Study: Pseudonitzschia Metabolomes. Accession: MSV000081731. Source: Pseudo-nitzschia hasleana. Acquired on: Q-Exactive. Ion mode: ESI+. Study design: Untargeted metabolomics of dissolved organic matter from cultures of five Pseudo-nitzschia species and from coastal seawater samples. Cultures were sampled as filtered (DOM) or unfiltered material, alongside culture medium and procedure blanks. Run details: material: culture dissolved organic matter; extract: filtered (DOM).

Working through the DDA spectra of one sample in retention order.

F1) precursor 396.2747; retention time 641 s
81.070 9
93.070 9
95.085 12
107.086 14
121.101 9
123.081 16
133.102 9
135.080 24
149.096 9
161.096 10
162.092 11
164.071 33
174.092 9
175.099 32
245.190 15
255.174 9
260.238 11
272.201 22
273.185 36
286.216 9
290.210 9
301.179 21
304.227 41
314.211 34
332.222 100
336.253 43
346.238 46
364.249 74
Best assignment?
C22H38NO5+; most likely C22H37NO5 as [M+H]+. No structure assigned.
Peak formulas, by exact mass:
m/z 364.249 C21H34NO4+ (loss of CH4O)
m/z 346.238 C21H32NO3+ (loss of CH6O2)
m/z 336.253 C20H34NO3+ (loss of C2H4O2)
m/z 332.222 C20H30NO3+ (loss of C2H8O2)
m/z 314.211 C20H28NO2+ (loss of C2H10O3)
m/z 304.227 C19H30NO2+ (loss of C3H8O3)
m/z 301.179 C19H25O3+ (loss of C3H13NO2)
m/z 286.216 C19H28NO+
m/z 260.238 C18H30N+
m/z 245.190 C17H25O+
m/z 175.099 C11H13NO+•
m/z 174.092 C11H12NO+
m/z 164.071 C9H10NO2+
m/z 162.092 C10H12NO+
m/z 161.096 C11H13O+
m/z 149.096 C10H13O+
m/z 135.080 C9H11O+
m/z 133.102 C10H13+
m/z 123.081 C8H11O+
m/z 121.101 C9H13+
m/z 107.086 C8H11+
m/z 95.085 C7H11+
m/z 93.070 C7H9+
m/z 81.070 C6H9+

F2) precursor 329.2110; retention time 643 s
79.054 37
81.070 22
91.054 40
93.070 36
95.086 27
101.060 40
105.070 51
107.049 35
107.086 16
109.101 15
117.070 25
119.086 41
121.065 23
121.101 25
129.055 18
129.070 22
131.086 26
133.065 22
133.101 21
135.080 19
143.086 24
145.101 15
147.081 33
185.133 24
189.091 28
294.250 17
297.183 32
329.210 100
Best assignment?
The ion is C21H29O3+.
Peak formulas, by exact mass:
m/z 329.210 precursor
m/z 189.091 C12H13O2+
m/z 185.133 C14H17+
m/z 147.081 C10H11O+
m/z 145.101 C11H13+
m/z 143.086 C11H11+
m/z 135.080 C9H11O+
m/z 133.101 C10H13+
m/z 133.065 C9H9O+
m/z 131.086 C10H11+
m/z 129.070 C10H9+
m/z 129.055 C6H9O3+
m/z 121.101 C9H13+
m/z 121.065 C8H9O+
m/z 119.086 C9H11+
m/z 117.070 C9H9+
m/z 109.101 C8H13+
m/z 107.086 C8H11+
m/z 107.049 C7H7O+
m/z 105.070 C8H9+
m/z 101.060 C5H9O2+
m/z 95.086 C7H11+
m/z 93.070 C7H9+
m/z 91.054 C7H7+
m/z 81.070 C6H9+
m/z 79.054 C6H7+

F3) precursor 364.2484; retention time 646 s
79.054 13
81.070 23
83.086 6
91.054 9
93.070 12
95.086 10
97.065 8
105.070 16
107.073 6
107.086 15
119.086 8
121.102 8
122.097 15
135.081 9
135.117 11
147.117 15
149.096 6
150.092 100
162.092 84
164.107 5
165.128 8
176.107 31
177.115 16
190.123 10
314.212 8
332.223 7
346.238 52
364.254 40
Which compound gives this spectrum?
The ion is C21H34NO4+.
Peak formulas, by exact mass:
m/z 346.238 C21H32NO3+ (loss of H2O)
m/z 332.223 C20H30NO3+ (loss of CH4O)
m/z 314.212 C20H28NO2+ (loss of CH6O2)
m/z 190.123 C12H16NO+
m/z 176.107 C11H14NO+
m/z 165.128 C11H17O+
m/z 164.107 C10H14NO+
m/z 162.092 C10H12NO+
m/z 150.092 C9H12NO+
m/z 149.096 C10H13O+
m/z 147.117 C11H15+
m/z 135.117 C10H15+
m/z 135.081 C9H11O+
m/z 122.097 C8H12N+
m/z 121.102 C9H13+
m/z 119.086 C9H11+
m/z 107.086 C8H11+
m/z 105.070 C8H9+
m/z 97.065 C6H9O+
m/z 95.086 C7H11+
m/z 93.070 C7H9+
m/z 91.054 C7H7+
m/z 83.086 C6H11+
m/z 81.070 C6H9+
m/z 79.054 C6H7+

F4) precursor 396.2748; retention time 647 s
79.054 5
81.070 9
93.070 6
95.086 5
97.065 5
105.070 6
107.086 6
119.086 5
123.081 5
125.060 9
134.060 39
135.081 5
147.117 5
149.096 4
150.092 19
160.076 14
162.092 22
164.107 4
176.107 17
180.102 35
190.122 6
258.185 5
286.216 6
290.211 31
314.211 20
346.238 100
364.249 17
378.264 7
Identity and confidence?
C22H38NO5+; most likely C22H37NO5 as [M+H]+. No structure assigned.
Peak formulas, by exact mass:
m/z 378.264 C22H36NO4+ (loss of H2O)
m/z 364.249 C21H34NO4+ (loss of CH4O)
m/z 346.238 C21H32NO3+ (loss of CH6O2)
m/z 314.211 C20H28NO2+ (loss of C2H10O3)
m/z 290.211 C18H28NO2+
m/z 286.216 C19H28NO+
m/z 190.122 C12H16NO+
m/z 180.102 C10H14NO2+
m/z 176.107 C11H14NO+
m/z 164.107 C10H14NO+
m/z 162.092 C10H12NO+
m/z 160.076 C10H10NO+
m/z 150.092 C9H12NO+
m/z 149.096 C10H13O+
m/z 147.117 C11H15+
m/z 135.081 C9H11O+
m/z 134.060 C8H8NO+
m/z 125.060 C7H9O2+
m/z 123.081 C8H11O+
m/z 119.086 C9H11+
m/z 107.086 C8H11+
m/z 105.070 C8H9+
m/z 97.065 C6H9O+
m/z 95.086 C7H11+
m/z 93.070 C7H9+
m/z 81.070 C6H9+
m/z 79.054 C6H7+

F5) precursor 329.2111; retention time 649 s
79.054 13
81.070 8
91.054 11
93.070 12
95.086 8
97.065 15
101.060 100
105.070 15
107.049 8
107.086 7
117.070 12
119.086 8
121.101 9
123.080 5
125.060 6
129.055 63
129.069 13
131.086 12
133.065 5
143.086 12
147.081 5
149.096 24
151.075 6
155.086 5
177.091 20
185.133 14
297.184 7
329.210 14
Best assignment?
The ion is C21H29O3+.
Peak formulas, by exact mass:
m/z 329.210 precursor
m/z 297.184 C20H25O2+ (loss of CH4O)
m/z 185.133 C14H17+
m/z 177.091 C11H13O2+
m/z 155.086 C12H11+
m/z 151.075 C9H11O2+
m/z 149.096 C10H13O+
m/z 147.081 C10H11O+
m/z 143.086 C11H11+
m/z 133.065 C9H9O+
m/z 131.086 C10H11+
m/z 129.069 C10H9+
m/z 129.055 C6H9O3+
m/z 125.060 C7H9O2+
m/z 123.080 C8H11O+
m/z 121.101 C9H13+
m/z 119.086 C9H11+
m/z 117.070 C9H9+
m/z 107.086 C8H11+
m/z 107.049 C7H7O+
m/z 105.070 C8H9+
m/z 101.060 C5H9O2+
m/z 97.065 C6H9O+
m/z 95.086 C7H11+
m/z 93.070 C7H9+
m/z 91.054 C7H7+
m/z 81.070 C6H9+
m/z 79.054 C6H7+

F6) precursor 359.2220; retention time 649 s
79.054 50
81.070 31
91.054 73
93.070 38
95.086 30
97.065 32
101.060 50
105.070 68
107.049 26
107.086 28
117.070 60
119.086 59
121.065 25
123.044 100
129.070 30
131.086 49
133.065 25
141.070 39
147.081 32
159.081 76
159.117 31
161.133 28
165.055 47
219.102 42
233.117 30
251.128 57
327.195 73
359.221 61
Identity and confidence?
The ion is C22H31O4+.
Peak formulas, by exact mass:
m/z 359.221 precursor
m/z 327.195 C21H27O3+ (loss of CH4O)
m/z 251.128 C14H19O4+
m/z 233.117 C14H17O3+
m/z 219.102 C13H15O3+
m/z 165.055 C9H9O3+
m/z 161.133 C12H17+
m/z 159.117 C12H15+
m/z 159.081 C11H11O+
m/z 147.081 C10H11O+
m/z 141.070 C11H9+
m/z 133.065 C9H9O+
m/z 131.086 C10H11+
m/z 129.070 C10H9+
m/z 123.044 C7H7O2+
m/z 121.065 C8H9O+
m/z 119.086 C9H11+
m/z 117.070 C9H9+
m/z 107.086 C8H11+
m/z 107.049 C7H7O+
m/z 105.070 C8H9+
m/z 101.060 C5H9O2+
m/z 97.065 C6H9O+
m/z 95.086 C7H11+
m/z 93.070 C7H9+
m/z 91.054 C7H7+
m/z 81.070 C6H9+
m/z 79.054 C6H7+

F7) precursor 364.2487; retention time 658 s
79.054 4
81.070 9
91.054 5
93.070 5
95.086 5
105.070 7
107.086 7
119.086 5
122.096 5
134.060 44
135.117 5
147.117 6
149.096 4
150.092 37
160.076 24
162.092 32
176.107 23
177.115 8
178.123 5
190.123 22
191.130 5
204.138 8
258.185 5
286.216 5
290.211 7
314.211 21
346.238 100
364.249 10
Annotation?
The ion is C21H34NO4+.
Peak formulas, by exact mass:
m/z 364.249 precursor
m/z 346.238 C21H32NO3+ (loss of H2O)
m/z 314.211 C20H28NO2+ (loss of CH6O2)
m/z 290.211 C18H28NO2+ (loss of C3H6O2)
m/z 286.216 C19H28NO+ (loss of C2H6O3)
m/z 258.185 C17H24NO+
m/z 204.138 C13H18NO+
m/z 190.123 C12H16NO+
m/z 178.123 C11H16NO+
m/z 176.107 C11H14NO+
m/z 162.092 C10H12NO+
m/z 160.076 C10H10NO+
m/z 150.092 C9H12NO+
m/z 147.117 C11H15+
m/z 135.117 C10H15+
m/z 134.060 C8H8NO+
m/z 122.096 C8H12N+
m/z 119.086 C9H11+
m/z 107.086 C8H11+
m/z 105.070 C8H9+
m/z 95.086 C7H11+
m/z 93.070 C7H9+
m/z 91.054 C7H7+
m/z 81.070 C6H9+
m/z 79.054 C6H7+

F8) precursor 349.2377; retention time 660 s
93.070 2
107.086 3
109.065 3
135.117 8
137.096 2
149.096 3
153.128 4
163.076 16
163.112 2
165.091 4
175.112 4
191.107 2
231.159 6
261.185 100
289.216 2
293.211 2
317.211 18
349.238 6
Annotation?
C21H33O4+; most likely C21H32O4 as [M+H]+. No structure assigned.
Peak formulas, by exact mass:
m/z 349.238 precursor
m/z 317.211 C20H29O3+ (loss of CH4O)
m/z 261.185 C17H25O2+ (loss of C4H8O2)
m/z 231.159 C12H23O4+
m/z 165.091 C10H13O2+
m/z 163.076 C10H11O2+
m/z 135.117 C10H15+

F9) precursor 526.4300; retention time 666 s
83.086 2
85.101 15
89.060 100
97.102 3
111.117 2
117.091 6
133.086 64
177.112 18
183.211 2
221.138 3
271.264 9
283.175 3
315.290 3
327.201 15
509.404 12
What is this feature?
C27H60NO8+; most likely C27H56O8 as [M+NH4]+. No structure assigned. Class: Organooxygen compounds.
Possible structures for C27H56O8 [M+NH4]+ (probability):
CCCCCCCCCCCCCOCCOCCOCCOCCOCCOCCOCCO (0.19)
CCCCCCCCCCCC(C)OCCOCCOCCOCCOCCOCCOCCO (in silico) (0.10)
other (0.71)
Peak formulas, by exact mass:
m/z 509.404 C27H57O8+ (loss of NH3)
m/z 327.201 C14H31O8+
m/z 271.264 C17H35O2+
m/z 117.091 C6H13O2+
m/z 85.101 C6H13+

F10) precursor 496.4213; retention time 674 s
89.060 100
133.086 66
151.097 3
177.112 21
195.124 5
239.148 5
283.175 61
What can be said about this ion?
C26H58NO7+; most likely C26H54O7 as [M+NH4]+. No structure assigned.
Possible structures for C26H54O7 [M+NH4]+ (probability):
3,6,9,12,15,18-Hexaoxadotriacontan-1-ol, CCCCCCCCCCCCCCOCCOCCOCCOCCOCCOCCO (0.30)
CCCCCCCCCCCCC(C)OCCOCCOCCOCCOCCOCCO (in silico) (0.07)
other (0.63)
Peak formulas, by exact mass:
m/z 283.175 C12H27O7+
m/z 239.148 C10H23O6+
m/z 195.124 C8H19O5+

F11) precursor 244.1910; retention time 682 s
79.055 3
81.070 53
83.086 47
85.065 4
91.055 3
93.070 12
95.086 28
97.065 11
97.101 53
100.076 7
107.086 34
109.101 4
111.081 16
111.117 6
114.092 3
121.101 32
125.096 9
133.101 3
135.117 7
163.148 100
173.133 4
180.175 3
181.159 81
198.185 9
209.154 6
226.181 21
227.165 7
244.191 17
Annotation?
The ion is C13H26NO3+.
Peak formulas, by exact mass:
m/z 244.191 precursor
m/z 227.165 C13H23O3+ (loss of NH3)
m/z 226.181 C13H24NO2+ (loss of H2O)
m/z 209.154 C13H21O2+ (loss of H2O + NH3)
m/z 198.185 C12H24NO+ (loss of CH2O2)
m/z 181.159 C12H21O+ (loss of CH5NO2)
m/z 163.148 C12H19+ (loss of CH7NO3)
m/z 135.117 C10H15+
m/z 125.096 C8H13O+
m/z 121.101 C9H13+
m/z 111.117 C8H15+
m/z 111.081 C7H11O+
m/z 107.086 C8H11+
m/z 100.076 C5H10NO+
m/z 97.101 C7H13+
m/z 97.065 C6H9O+
m/z 95.086 C7H11+
m/z 93.070 C7H9+
m/z 83.086 C6H11+
m/z 81.070 C6H9+
